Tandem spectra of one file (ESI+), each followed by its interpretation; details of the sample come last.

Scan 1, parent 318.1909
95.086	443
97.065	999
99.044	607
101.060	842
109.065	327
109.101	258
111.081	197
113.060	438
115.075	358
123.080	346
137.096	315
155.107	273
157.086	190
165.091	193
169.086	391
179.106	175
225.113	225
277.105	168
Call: Ion C15H28NO6+, likely [M+NH4]+ of C15H24O6; structure open. Retention time: 9.9 min.
Peak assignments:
225.113 C12H17O4+ (C3H11NO2 lost)
169.086 C9H13O3+ (C6H15NO3 lost)
165.091 C10H13O2+ (C5H15NO4 lost)
157.086 C8H13O3+ (C7H15NO3 lost)
155.107 C9H15O2+ (C6H13NO4 lost)
137.096 C9H13O+ (C6H15NO5 lost)
123.080 C8H11O+ (C7H17NO5 lost)
115.075 C6H11O2+
113.060 C6H9O2+
111.081 C7H11O+
109.101 C8H13+
109.065 C7H9O+
101.060 C5H9O2+
99.044 C5H7O2+
97.065 C6H9O+
95.086 C7H11+

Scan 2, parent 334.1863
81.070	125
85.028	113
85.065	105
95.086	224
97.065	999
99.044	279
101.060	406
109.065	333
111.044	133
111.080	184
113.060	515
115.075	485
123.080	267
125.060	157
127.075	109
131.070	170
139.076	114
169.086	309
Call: Ion C15H28NO7+, likely [M+NH4]+ of C15H24O7; structure open. Retention time: 9.6 min.
Peak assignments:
169.086 C9H13O3+ (C6H15NO4 lost)
139.076 C8H11O2+ (C7H17NO5 lost)
131.070 C6H11O3+
127.075 C7H11O2+
125.060 C7H9O2+
123.080 C8H11O+
115.075 C6H11O2+
113.060 C6H9O2+
111.080 C7H11O+
111.044 C6H7O2+
109.065 C7H9O+
101.060 C5H9O2+
99.044 C5H7O2+
97.065 C6H9O+
95.086 C7H11+
85.065 C5H9O+
85.028 C4H5O2+
81.070 C6H9+

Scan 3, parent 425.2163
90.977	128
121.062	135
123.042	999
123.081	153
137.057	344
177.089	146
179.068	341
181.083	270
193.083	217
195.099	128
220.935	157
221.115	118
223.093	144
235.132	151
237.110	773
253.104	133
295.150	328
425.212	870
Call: Ion C20H34NaO8+, likely [M+Na]+ of C20H34O8; structure open. Retention time: 9.6 min.
Peak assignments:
425.212 C20H34NaO8+ (precursor)
253.104 C11H18NaO5+ (C9H16O3 lost)
237.110 C11H18NaO4+ (C9H16O4 lost)
223.093 C10H16NaO4+
221.115 C11H18NaO3+
195.099 C9H16NaO3+
193.083 C9H14NaO3+
181.083 C8H14NaO3+
179.068 C8H12NaO3+
177.089 C9H14NaO2+
137.057 C6H10NaO2+
123.081 C8H11O+
123.042 C5H8NaO2+
121.062 C6H10NaO+

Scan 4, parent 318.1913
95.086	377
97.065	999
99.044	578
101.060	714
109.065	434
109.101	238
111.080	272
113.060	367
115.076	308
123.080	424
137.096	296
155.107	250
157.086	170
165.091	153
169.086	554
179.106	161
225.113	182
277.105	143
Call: Composition C15H28NO6+; not identified further. Retention time: 9.7 min.
Peak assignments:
225.113 C12H17O4+ (C3H11NO2 lost)
169.086 C9H13O3+ (C6H15NO3 lost)
165.091 C10H13O2+ (C5H15NO4 lost)
157.086 C8H13O3+ (C7H15NO3 lost)
155.107 C9H15O2+ (C6H13NO4 lost)
137.096 C9H13O+ (C6H15NO5 lost)
123.080 C8H11O+ (C7H17NO5 lost)
115.076 C6H11O2+
113.060 C6H9O2+
111.080 C7H11O+
109.101 C8H13+
109.065 C7H9O+
101.060 C5H9O2+
99.044 C5H7O2+
97.065 C6H9O+
95.086 C7H11+

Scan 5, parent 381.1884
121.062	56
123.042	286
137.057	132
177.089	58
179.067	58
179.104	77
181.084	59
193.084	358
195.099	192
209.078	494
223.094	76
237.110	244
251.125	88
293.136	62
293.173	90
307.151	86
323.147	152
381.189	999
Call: Ion C18H30NaO7+, likely [M+Na]+ of C18H30O7; structure open. Retention time: 10.1 min.
Peak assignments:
381.189 C18H30NaO7+ (precursor)
323.147 C15H24NaO6+ (C3H6O lost)
307.151 C15H24NaO5+ (C3H6O2 lost)
293.173 C15H26NaO4+ (C3H4O3 lost)
293.136 C14H22NaO5+ (C4H8O2 lost)
251.125 C12H20NaO4+ (C6H10O3 lost)
237.110 C11H18NaO4+ (C7H12O3 lost)
223.094 C10H16NaO4+ (C8H14O3 lost)
209.078 C9H14NaO4+ (C9H16O3 lost)
195.099 C9H16NaO3+ (C9H14O4 lost)
193.084 C9H14NaO3+ (C9H16O4 lost)
181.084 C8H14NaO3+
179.104 C9H16NaO2+
179.067 C8H12NaO3+
177.089 C9H14NaO2+
137.057 C6H10NaO2+
123.042 C5H8NaO2+
121.062 C6H10NaO+

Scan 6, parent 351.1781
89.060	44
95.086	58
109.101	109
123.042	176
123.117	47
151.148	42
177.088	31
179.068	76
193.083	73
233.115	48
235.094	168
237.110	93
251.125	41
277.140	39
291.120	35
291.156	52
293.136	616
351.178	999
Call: Ion C17H28NaO6+, likely [M+Na]+ of C17H28O6; structure open. Retention time: 10.0 min.
Peak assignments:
351.178 C17H28NaO6+ (precursor)
293.136 C14H22NaO5+ (C3H6O lost)
291.156 C15H24NaO4+ (C2H4O2 lost)
291.120 C14H20NaO5+ (C3H8O lost)
277.140 C14H22NaO4+ (C3H6O2 lost)
251.125 C12H20NaO4+ (C5H8O2 lost)
237.110 C11H18NaO4+ (C6H10O2 lost)
235.094 C11H16NaO4+ (C6H12O2 lost)
233.115 C12H18NaO3+ (C5H10O3 lost)
193.083 C9H14NaO3+ (C8H14O3 lost)
179.068 C8H12NaO3+ (C9H16O3 lost)
177.088 C9H14NaO2+ (C8H14O4 lost)
151.148 C11H19+
123.117 C9H15+
123.042 C5H8NaO2+
109.101 C8H13+
95.086 C7H11+
89.060 C4H9O2+

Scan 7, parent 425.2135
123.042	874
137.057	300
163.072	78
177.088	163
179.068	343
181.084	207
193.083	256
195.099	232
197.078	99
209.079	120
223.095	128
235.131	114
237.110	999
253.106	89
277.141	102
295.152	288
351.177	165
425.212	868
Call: Formula only (level 4): C19H29FN6O2S, [M+H]+. Retention time: 10.0 min.
Peak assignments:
425.212 C19H30FN6O2S+ (precursor)
351.177 C18H26FN3OS+•
277.141 C12H17N6O2+ (C7H13FS lost)
253.106 C14H18FOS+ (C5H12N6O lost)
237.110 C9H13N6O2+ (C10H17FS lost)
209.079 C7H9N6O2+
197.078 C6H9N6O2+
195.099 C7H11N6O+
193.083 C7H9N6O+
177.088 C7H9N6+
163.072 C6H7N6+

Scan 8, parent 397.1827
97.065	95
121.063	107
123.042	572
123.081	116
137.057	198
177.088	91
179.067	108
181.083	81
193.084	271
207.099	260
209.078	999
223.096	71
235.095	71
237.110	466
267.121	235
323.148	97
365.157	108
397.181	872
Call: Ion C18H30NaO8+, likely [M+Na]+ of C18H30O8; structure open. Retention time: 9.7 min.
Peak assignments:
397.181 C18H30NaO8+ (precursor)
365.157 C17H26NaO7+ (CH4O lost)
267.121 C12H20NaO5+ (C6H10O3 lost)
237.110 C11H18NaO4+ (C7H12O4 lost)
223.096 C12H15O4+ (C6H15NaO4 lost)
209.078 C9H14NaO4+ (C9H16O4 lost)
207.099 C10H16NaO3+ (C8H14O5 lost)
193.084 C9H14NaO3+
181.083 C8H14NaO3+
179.067 C8H12NaO3+
177.088 C9H14NaO2+
137.057 C6H10NaO2+
123.081 C8H11O+
123.042 C5H8NaO2+
121.063 C6H10NaO+
97.065 C6H9O+

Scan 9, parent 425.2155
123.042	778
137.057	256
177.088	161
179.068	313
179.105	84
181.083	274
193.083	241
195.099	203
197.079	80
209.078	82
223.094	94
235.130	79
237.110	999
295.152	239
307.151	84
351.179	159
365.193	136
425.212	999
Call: Ion C20H34NaO8+, likely [M+Na]+ of C20H34O8; structure open. Retention time: 10.0 min.
Peak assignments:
425.212 C20H34NaO8+ (precursor)
365.193 C18H30NaO6+ (C2H4O2 lost)
351.179 C17H28NaO6+ (C3H6O2 lost)
307.151 C15H24NaO5+ (C5H10O3 lost)
295.152 C14H24NaO5+ (C6H10O3 lost)
237.110 C11H18NaO4+ (C9H16O4 lost)
235.130 C12H20NaO3+ (C8H14O5 lost)
223.094 C10H16NaO4+
209.078 C9H14NaO4+
197.079 C8H14NaO4+
195.099 C9H16NaO3+
193.083 C9H14NaO3+
181.083 C8H14NaO3+
179.105 C9H16NaO2+
179.068 C8H12NaO3+
177.088 C9H14NaO2+
137.057 C6H10NaO2+
123.042 C5H8NaO2+

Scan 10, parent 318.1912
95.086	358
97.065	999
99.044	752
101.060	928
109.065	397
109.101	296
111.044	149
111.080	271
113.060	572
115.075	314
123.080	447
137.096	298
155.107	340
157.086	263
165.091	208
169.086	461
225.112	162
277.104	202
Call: Composition C15H28NO6+; not identified further. Retention time: 9.8 min.
Peak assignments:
225.112 C12H17O4+ (C3H11NO2 lost)
169.086 C9H13O3+ (C6H15NO3 lost)
165.091 C10H13O2+ (C5H15NO4 lost)
157.086 C8H13O3+ (C7H15NO3 lost)
155.107 C9H15O2+ (C6H13NO4 lost)
137.096 C9H13O+ (C6H15NO5 lost)
123.080 C8H11O+ (C7H17NO5 lost)
115.075 C6H11O2+
113.060 C6H9O2+
111.080 C7H11O+
111.044 C6H7O2+
109.101 C8H13+
109.065 C7H9O+
101.060 C5H9O2+
99.044 C5H7O2+
97.065 C6H9O+
95.086 C7H11+

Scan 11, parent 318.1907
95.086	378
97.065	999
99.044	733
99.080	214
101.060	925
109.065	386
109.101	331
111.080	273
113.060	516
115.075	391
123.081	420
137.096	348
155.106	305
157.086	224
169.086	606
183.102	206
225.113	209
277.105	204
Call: Ion C15H28NO6+, likely [M+NH4]+ of C15H24O6; structure open. Retention time: 10.0 min.
Peak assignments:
225.113 C12H17O4+ (C3H11NO2 lost)
183.102 C10H15O3+ (C5H13NO3 lost)
169.086 C9H13O3+ (C6H15NO3 lost)
157.086 C8H13O3+ (C7H15NO3 lost)
155.106 C9H15O2+ (C6H13NO4 lost)
137.096 C9H13O+ (C6H15NO5 lost)
123.081 C8H11O+ (C7H17NO5 lost)
115.075 C6H11O2+
113.060 C6H9O2+
111.080 C7H11O+
109.101 C8H13+
109.065 C7H9O+
101.060 C5H9O2+
99.080 C6H11O+
99.044 C5H7O2+
97.065 C6H9O+
95.086 C7H11+

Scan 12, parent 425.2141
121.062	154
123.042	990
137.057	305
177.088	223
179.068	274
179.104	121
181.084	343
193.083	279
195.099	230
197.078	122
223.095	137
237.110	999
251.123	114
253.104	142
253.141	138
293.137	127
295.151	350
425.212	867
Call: Ion C20H34NaO8+, likely [M+Na]+ of C20H34O8; structure open. Retention time: 9.9 min.
Peak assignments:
425.212 C20H34NaO8+ (precursor)
295.151 C14H24NaO5+ (C6H10O3 lost)
253.141 C12H22NaO4+ (C8H12O4 lost)
253.104 C11H18NaO5+ (C9H16O3 lost)
237.110 C11H18NaO4+ (C9H16O4 lost)
223.095 C10H16NaO4+
197.078 C8H14NaO4+
195.099 C9H16NaO3+
193.083 C9H14NaO3+
181.084 C8H14NaO3+
179.104 C9H16NaO2+
179.068 C8H12NaO3+
177.088 C9H14NaO2+
137.057 C6H10NaO2+
123.042 C5H8NaO2+
121.062 C6H10NaO+

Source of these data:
Organism or sample type: Escherichia coli
MS platform: Q Exactive
Preparation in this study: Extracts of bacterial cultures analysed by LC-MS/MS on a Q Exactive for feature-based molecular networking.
Strain: Nissle
Dataset: LC-MS viewer Example Data E. coli Nissel
